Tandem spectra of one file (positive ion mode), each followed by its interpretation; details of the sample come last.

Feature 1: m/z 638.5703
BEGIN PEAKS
mz 339.2899 intens 1000 = C21H39O3+
mz 603.5348 intens 705 = C39H71O4+
mz 617.5099 intens 50
mz 621.5435 intens 87 = C39H73O5+
mz 638.5710 intens 466 = precursor
END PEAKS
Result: Head-group and chain ions give diacylglycerol: DG 18:1_18:1, C39H72O5, [M+NH4]+. Chain lengths come from the fragments; sn-positions and double-bond positions are open. It comes off at 8.1 min.

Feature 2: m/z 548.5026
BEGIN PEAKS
mz 107.0498 intens 123 = C7H7O+
mz 149.0598 intens 429 = C9H9O2+
mz 163.1120 intens 58 = C11H15O+
mz 167.0702 intens 241 = C9H11O3+
mz 205.1212 intens 29
mz 219.1749 intens 30
mz 419.3527 intens 847 = C27H47O3+
mz 475.4153 intens 1000 = C31H55O3+
mz 531.4786 intens 119 = C35H63O3+
mz 548.5040 intens 696 = precursor
END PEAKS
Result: Ion formula C35H66NO3+; adduct and structure open. Likely class: Fatty Acyls. It comes off at 8.2 min.

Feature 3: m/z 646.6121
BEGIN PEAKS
mz 250.2518 intens 25
mz 262.2522 intens 260 = C18H32N+
mz 264.2676 intens 193 = C18H34N+
mz 280.2635 intens 49 = C18H34NO+
mz 282.2784 intens 25
mz 550.5118 intens 23
mz 550.6289 intens 277
mz 589.4562 intens 43
mz 589.5280 intens 70
mz 603.5298 intens 176
mz 603.5824 intens 49
mz 610.5922 intens 83 = C42H76NO+
mz 628.6000 intens 1000 = C42H78NO2+
mz 646.6132 intens 289 = precursor
END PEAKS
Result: Ion formula C42H80NO3+; adduct and structure open. It comes off at 8.2 min.

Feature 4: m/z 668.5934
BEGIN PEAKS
mz 250.2542 intens 20
mz 262.2524 intens 163
mz 264.2686 intens 113 = C18H34N+
mz 280.2638 intens 35 = C18H34NO+
mz 282.2784 intens 26 = C18H36NO+
mz 550.6287 intens 75
mz 598.5881 intens 23
mz 603.5371 intens 67
mz 610.5926 intens 51
mz 628.6008 intens 589
mz 646.5517 intens 30
mz 646.6119 intens 147
mz 650.6337 intens 25
mz 668.5944 intens 1000 = precursor
END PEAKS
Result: Likely formula C42H79NO3 ([M+Na]+, ion C42H79NNaO3+). Likely class: Sphingolipids. It comes off at 8.2 min.

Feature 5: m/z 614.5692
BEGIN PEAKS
mz 313.2730 intens 178 = C19H37O3+
mz 327.2891 intens 218 = C20H39O3+
mz 341.3045 intens 185 = C21H41O3+
mz 579.5344 intens 1000 = C37H71O4+
mz 591.3953 intens 317
mz 597.5470 intens 30
mz 614.5712 intens 182 = precursor
END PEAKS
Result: Lipid: DG 34:0 (C37H72O5, [M+NH4]+). It comes off at 8.4 min.

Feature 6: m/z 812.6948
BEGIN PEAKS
mz 184.0729 intens 199 = C9H12O4+•
mz 264.2688 intens 233 = C18H34N+
mz 282.2809 intens 27
mz 614.6230 intens 114 = C42H80NO+
mz 616.6393 intens 23
mz 625.5145 intens 22
mz 632.6332 intens 432 = C42H82NO2+
mz 650.6435 intens 60 = C42H84NO3+
mz 671.6317 intens 258 = C45H83O3+
mz 749.5073 intens 37
mz 794.6874 intens 1000 = C48H92NO7+
mz 808.5834 intens 539
mz 812.6920 intens 405 = precursor
END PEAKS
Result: Likely formula C48H93NO8 ([M+H]+, ion C48H94NO8+). Likely class: Sphingolipids. It comes off at 8.5 min.

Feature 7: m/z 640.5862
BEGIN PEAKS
mz 252.2670 intens 86
mz 264.2685 intens 1000 = C18H34N+
mz 282.2788 intens 139 = C18H36NO+
mz 339.2893 intens 337 = C21H39O3+
mz 340.3571 intens 35
mz 341.3044 intens 332 = C21H41O3+
mz 574.5906 intens 32
mz 586.5905 intens 136
mz 604.6017 intens 833
mz 605.5489 intens 545 = C39H73O4+
mz 622.6124 intens 86
mz 623.5562 intens 46
mz 640.5873 intens 334 = precursor
END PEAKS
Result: Ion formula C39H78NO5+; adduct and structure open. Likely class: Glycerolipids. It comes off at 8.5 min.

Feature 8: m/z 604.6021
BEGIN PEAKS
mz 165.0910 intens 18
mz 252.2689 intens 42 = C17H34N+
mz 264.2686 intens 529 = C18H34N+
mz 282.2794 intens 79 = C18H36NO+
mz 340.3578 intens 14
mz 429.3724 intens 111
mz 574.5903 intens 18
mz 586.5933 intens 72 = C40H76NO+
mz 604.6026 intens 1000 = precursor
END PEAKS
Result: Ion formula C40H78NO2+; adduct and structure open. Likely class: Sphingolipids. It comes off at 8.5 min.

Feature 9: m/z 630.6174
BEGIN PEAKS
mz 252.2686 intens 55 = C17H34N+
mz 264.2687 intens 646 = C18H34N+
mz 282.2786 intens 112 = C18H36NO+
mz 586.5891 intens 33 = C40H76NO+
mz 600.6066 intens 20
mz 604.6029 intens 350 = C40H78NO2+
mz 612.6065 intens 78 = C42H78NO+
mz 630.6174 intens 1000 = precursor
END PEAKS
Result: Ion formula C42H80NO2+; adduct and structure open. It comes off at 8.5 min.

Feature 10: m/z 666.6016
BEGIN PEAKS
mz 339.2894 intens 417 = C21H39O3+
mz 367.3207 intens 411 = C23H43O3+
mz 630.6187 intens 47
mz 631.5654 intens 675 = C41H75O4+
mz 645.5439 intens 219
mz 645.5980 intens 1000
mz 649.5760 intens 61 = C41H77O5+
mz 666.6028 intens 452 = precursor
END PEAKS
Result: Fragments are those of a diacylglycerol. Mass fits DG 18:1_20:1, C41H76O5, as [M+NH4]+. It comes off at 8.5 min.

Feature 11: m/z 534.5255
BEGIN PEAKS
mz 149.0237 intens 159
mz 171.0357 intens 46
mz 177.0424 intens 51
mz 195.0152 intens 164
mz 195.0526 intens 124
mz 201.0430 intens 50
mz 219.0559 intens 258
mz 219.0831 intens 61
mz 237.0673 intens 81
mz 264.2693 intens 169 = C18H34N+
mz 279.0912 intens 323
mz 516.5130 intens 186 = C35H66NO+
mz 517.4260 intens 51
mz 534.5222 intens 1000 = precursor
END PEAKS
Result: Level 3: Cer 18:1;O2/17:0 | C35H69NO3 | [M+H-H2O]+. It comes off at 8.6 min.

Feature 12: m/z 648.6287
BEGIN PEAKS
mz 252.2682 intens 28
mz 264.2683 intens 395 = C18H34N+
mz 282.2786 intens 59 = C18H36NO+
mz 534.5211 intens 25
mz 612.6050 intens 93 = C42H78NO+
mz 630.6174 intens 1000 = C42H80NO2+
mz 648.6279 intens 247 = precursor
END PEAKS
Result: Level 3: Cer 18:1;O2/24:1 | C42H81NO3 | [M+H]+. It comes off at 8.6 min.

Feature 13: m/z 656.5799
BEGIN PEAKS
mz 155.1424 intens 20
mz 355.2841 intens 201 = C21H39O4+
mz 383.3160 intens 171 = C23H43O4+
mz 411.3463 intens 43 = C25H47O4+
mz 439.3782 intens 162 = C27H51O4+
mz 467.4093 intens 438 = C29H55O4+
mz 495.4405 intens 304 = C31H59O4+
mz 618.6177 intens 43
mz 645.4420 intens 1000
mz 656.5823 intens 808 = precursor
END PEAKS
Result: Lipid: TG 36:0 (C39H74O6, [M+NH4]+). It comes off at 8.8 min.

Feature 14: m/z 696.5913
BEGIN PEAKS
mz 135.1162 intens 23
mz 147.1168 intens 23
mz 161.1313 intens 32
mz 293.2112 intens 115 = C18H29O3+
mz 311.2218 intens 116 = C18H31O4+
mz 369.3511 intens 1000 = C27H45+
mz 391.2822 intens 26
mz 478.3880 intens 90 = C29H52NO4+
mz 581.5394 intens 25
mz 679.5671 intens 116 = C45H75O4+
mz 696.5930 intens 156 = precursor
END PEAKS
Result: Likely formula C45H74O4 ([M+NH4]+, ion C45H78NO4+). Likely class: Steroids and steroid derivatives. It comes off at 8.9 min.

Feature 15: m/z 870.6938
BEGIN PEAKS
mz 184.0729 intens 246 = C5H15NO4P+
mz 647.6420 intens 53
mz 701.5443 intens 12
mz 724.6312 intens 9
mz 725.5492 intens 98 = C42H78O7P+
mz 725.6124 intens 14
mz 769.4753 intens 26
mz 783.5690 intens 24
mz 788.6116 intens 415 = C48H85O6P+•
mz 812.6013 intens 13
mz 828.5538 intens 91
mz 828.6840 intens 353 = C48H95NO7P+
mz 867.9061 intens 10
mz 870.6956 intens 1000 = precursor
END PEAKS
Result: Fragments are those of a phosphatidylcholine. Mass fits PC 42:2, C50H96NO8P, as [M+H]+. It comes off at 8.9 min.

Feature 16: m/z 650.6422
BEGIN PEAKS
mz 252.2683 intens 31
mz 264.2690 intens 402 = C18H34N+
mz 282.2794 intens 57 = C18H36NO+
mz 602.6223 intens 20
mz 607.5670 intens 42
mz 614.6233 intens 80 = C42H80NO+
mz 632.6346 intens 1000 = C42H82NO2+
mz 647.5577 intens 135
mz 650.6448 intens 209 = precursor
END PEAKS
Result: ceramide; Cer 18:1;O2/24:0; C42H83NO3; [M+H]+. It comes off at 8.9 min.

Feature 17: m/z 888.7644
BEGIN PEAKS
mz 571.4686 intens 38
mz 573.4871 intens 190 = C37H65O4+
mz 575.5021 intens 88 = C37H67O4+
mz 597.4869 intens 111
mz 599.5024 intens 174 = C39H67O4+
mz 601.5189 intens 33
mz 787.6039 intens 41
mz 832.2394 intens 139
mz 832.5792 intens 110
mz 832.7019 intens 42 = C51H94NO7+
mz 835.7149 intens 36
mz 853.7271 intens 1000 = C55H97O6+
mz 871.7352 intens 52 = C55H99O7+
mz 888.7626 intens 570 = precursor
END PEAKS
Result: Likely formula C55H98O7 ([M+NH4]+, ion C55H102NO7+). Likely class: Glycerolipids. It comes off at 9.0 min.

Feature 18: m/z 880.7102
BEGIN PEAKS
mz 184.0728 intens 113 = C5H15NO4P+
mz 647.4591 intens 5
mz 759.5717 intens 10
mz 846.6909 intens 142 = C52H95O6P+•
mz 877.8959 intens 7
mz 880.7186 intens 1000 = precursor
END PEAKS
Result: Level 3: PC O-44:4 | C52H98NO7P | [M+H]+. It comes off at 9.1 min.

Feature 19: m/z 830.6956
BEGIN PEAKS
mz 184.0720 intens 285 = C9H12O4+•
mz 367.3289 intens 16
mz 369.3513 intens 237 = C27H45+
mz 671.5790 intens 30
mz 684.6185 intens 27
mz 695.5693 intens 16
mz 709.5491 intens 81
mz 709.6172 intens 23
mz 716.6312 intens 23 = C42H87NO5P+
mz 730.6142 intens 26 = C42H85NO6P+
mz 734.5633 intens 181
mz 734.6431 intens 342 = C42H89NO6P+
mz 771.5016 intens 27
mz 830.6957 intens 1000 = precursor
END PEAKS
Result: Lipid: PC O-40:1 (C48H96NO7P, [M+H]+). It comes off at 9.2 min.

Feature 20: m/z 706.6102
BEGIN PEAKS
mz 147.1171 intens 24
mz 161.1328 intens 29
mz 243.2103 intens 25
mz 303.2333 intens 33
mz 367.3362 intens 402 = C27H43+
mz 369.3526 intens 1000 = C27H45+
mz 385.3462 intens 35
mz 671.5745 intens 139 = C47H75O2+
mz 696.5943 intens 308
mz 706.6135 intens 154 = precursor
END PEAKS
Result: [M+NH4]+ of CE 20:4;O, C47H76O3. It comes off at 9.3 min.

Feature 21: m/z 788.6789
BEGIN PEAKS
mz 102.1280 intens 38 = C6H16N+
mz 184.0729 intens 256
mz 185.0761 intens 15
mz 263.2364 intens 12
mz 484.6602 intens 11
mz 489.3929 intens 41 = C31H53O4+
mz 491.4086 intens 409 = C31H55O4+
mz 493.4237 intens 20 = C31H57O4+
mz 573.4854 intens 13
mz 599.5024 intens 224 = C39H67O4+
mz 601.5198 intens 34 = C39H69O4+
mz 771.6484 intens 98 = C49H87O6+
mz 786.1245 intens 18
mz 788.6711 intens 1000 = precursor
END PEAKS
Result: Lipid: TG 46:4 (C49H86O6, [M+NH4]+). It comes off at 9.4 min.

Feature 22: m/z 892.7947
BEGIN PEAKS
mz 575.5023 intens 677 = C37H67O4+
mz 577.5173 intens 593 = C37H69O4+
mz 589.4797 intens 68
mz 601.5180 intens 605
mz 603.5325 intens 318 = C39H71O4+
mz 615.4951 intens 76
mz 619.5281 intens 51 = C39H71O5+
mz 709.5471 intens 145
mz 784.5767 intens 51
mz 839.7410 intens 63
mz 857.7572 intens 781 = C55H101O6+
mz 871.7312 intens 655
mz 875.7656 intens 234 = C55H103O7+
mz 892.7939 intens 1000 = precursor
END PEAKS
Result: Likely formula C55H102O7 ([M+NH4]+, ion C55H106NO7+). It comes off at 9.5 min.

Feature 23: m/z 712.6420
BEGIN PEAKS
mz 363.1736 intens 65
mz 411.3435 intens 177
mz 413.2645 intens 153
mz 439.3782 intens 776 = C27H51O4+
mz 445.3683 intens 46
mz 467.4066 intens 91
mz 475.3005 intens 54
mz 478.3901 intens 528
mz 492.3997 intens 271
mz 495.4384 intens 109 = C31H59O4+
mz 523.4759 intens 125 = C33H63O4+
mz 551.5035 intens 499 = C35H67O4+
mz 579.5309 intens 71
mz 712.6466 intens 1000 = precursor
END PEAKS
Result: Level 3: TG 40:0 | C43H82O6 | [M+NH4]+. Only the total of carbons and double bonds is known. It comes off at 9.6 min.

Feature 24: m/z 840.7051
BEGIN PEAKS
mz 493.4248 intens 69 = C31H57O4+
mz 519.4366 intens 69
mz 569.4583 intens 54 = C37H61O4+
mz 573.4884 intens 160 = C37H65O4+
mz 575.5032 intens 101 = C37H67O4+
mz 601.5145 intens 64
mz 758.5689 intens 82
mz 782.5685 intens 54
mz 790.6246 intens 70
mz 790.6890 intens 283 = C49H92NO6+
mz 823.6859 intens 66 = C53H91O6+
mz 831.5723 intens 67
mz 831.7139 intens 123
mz 840.7073 intens 1000 = precursor
END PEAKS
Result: Ion formula C53H94NO6+; adduct and structure open. It comes off at 9.7 min.

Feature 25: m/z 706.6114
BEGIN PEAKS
mz 135.1171 intens 24
mz 147.1160 intens 32
mz 161.1323 intens 34
mz 175.1480 intens 21
mz 303.2316 intens 44 = C20H31O2+
mz 321.2421 intens 34
mz 367.3356 intens 154 = C27H43+
mz 369.3518 intens 1000 = C27H45+
mz 385.3463 intens 80 = C27H45O+
mz 429.3716 intens 58 = C29H49O2+
mz 478.3888 intens 124
mz 671.5776 intens 31
mz 689.5856 intens 44 = C47H77O3+
mz 706.6114 intens 391 = precursor
END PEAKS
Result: [M+NH4]+ of CE 20:4;O, C47H76O3. It comes off at 9.8 min.

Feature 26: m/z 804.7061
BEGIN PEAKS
mz 184.0729 intens 71 = C9H12O4+•
mz 413.2641 intens 163
mz 414.2690 intens 182
mz 467.4087 intens 135 = C29H55O4+
mz 505.4228 intens 67 = C32H57O4+
mz 507.4417 intens 120 = C32H59O4+
mz 533.4551 intens 109 = C34H61O4+
mz 579.5399 intens 82
mz 621.4866 intens 130
mz 740.6774 intens 299 = C45H90NO6+
mz 745.4799 intens 127
mz 747.6384 intens 401 = C46H85NO6+•
mz 776.6895 intens 377 = C49H92O6+•
mz 804.7054 intens 1000 = precursor
END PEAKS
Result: Ion formula C50H94NO6+; adduct and structure open. It comes off at 9.8 min.

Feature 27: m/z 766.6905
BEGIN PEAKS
mz 369.3504 intens 261 = C27H45+
mz 370.3541 intens 31
mz 467.4090 intens 286 = C29H55O4+
mz 493.4237 intens 313 = C31H57O4+
mz 495.4392 intens 84 = C31H59O4+
mz 521.4537 intens 84 = C33H61O4+
mz 549.4851 intens 66 = C35H65O4+
mz 577.5176 intens 251 = C37H69O4+
mz 616.1731 intens 37
mz 640.6313 intens 28
mz 658.6525 intens 84 = C44H84NO2+
mz 673.5936 intens 45
mz 708.6278 intens 215
mz 766.6925 intens 1000 = precursor
END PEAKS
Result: Ion formula C47H92NO6+; adduct and structure open. Likely class: Glycerolipids. It comes off at 9.9 min.

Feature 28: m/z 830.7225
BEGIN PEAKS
mz 493.4252 intens 229 = C31H57O4+
mz 495.4402 intens 401 = C31H59O4+
mz 519.4415 intens 382 = C33H59O4+
mz 521.4559 intens 347 = C33H61O4+
mz 533.4557 intens 141 = C34H61O4+
mz 547.4705 intens 341 = C35H63O4+
mz 549.4880 intens 76 = C35H65O4+
mz 557.4549 intens 74 = C36H61O4+
mz 559.4689 intens 38
mz 575.5031 intens 558 = C37H67O4+
mz 603.5334 intens 108 = C39H71O4+
mz 792.7066 intens 1000 = C49H94NO6+
mz 813.6923 intens 37
mz 830.7211 intens 983 = precursor
END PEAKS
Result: Ion formula C52H96NO6+; adduct and structure open. Likely class: Glycerolipids. It comes off at 9.9 min.

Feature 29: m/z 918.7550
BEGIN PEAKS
mz 269.2263 intens 10 = C20H29+
mz 287.2368 intens 12 = C20H31O+
mz 311.2575 intens 17 = C19H35O3+
mz 337.2736 intens 22 = C21H37O3+
mz 573.4878 intens 95 = C37H65O4+
mz 597.4884 intens 221 = C39H65O4+
mz 599.5019 intens 22 = C39H67O4+
mz 619.4697 intens 9
mz 621.4877 intens 55 = C41H65O4+
mz 623.5032 intens 67 = C41H67O4+
mz 647.5027 intens 36 = C43H67O4+
mz 899.7088 intens 239
mz 901.7274 intens 82 = C59H97O6+
mz 918.7521 intens 1000 = precursor
END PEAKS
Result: Lipid: TG 56:9 (C59H96O6, [M+NH4]+). It comes off at 9.9 min.

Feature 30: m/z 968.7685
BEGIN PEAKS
mz 269.2259 intens 10 = C20H29+
mz 311.2372 intens 10 = C22H31O+
mz 337.2736 intens 30 = C21H37O3+
mz 573.4872 intens 21 = C37H65O4+
mz 597.4869 intens 40 = C39H65O4+
mz 621.4870 intens 23 = C41H65O4+
mz 623.5035 intens 158 = C41H67O4+
mz 647.5040 intens 163 = C43H67O4+
mz 649.5192 intens 10 = C43H69O4+
mz 671.5043 intens 29 = C45H67O4+
mz 901.7278 intens 10 = C59H97O6+
mz 918.7527 intens 71 = C59H100NO6+
mz 951.7429 intens 41 = C63H99O6+
mz 968.7673 intens 1000 = precursor
END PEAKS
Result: Ion formula C63H102NO6+; adduct and structure open. Likely class: Glycerolipids. It comes off at 9.9 min.

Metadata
Sample origin: Mus musculus
Study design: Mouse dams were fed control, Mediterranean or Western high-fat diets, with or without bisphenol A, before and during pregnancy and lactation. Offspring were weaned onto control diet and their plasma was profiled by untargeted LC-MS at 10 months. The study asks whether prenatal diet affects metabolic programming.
Sample: treatment: maternal Mediterranean diet plus BPA; material: plasma; time: 10 months
Study: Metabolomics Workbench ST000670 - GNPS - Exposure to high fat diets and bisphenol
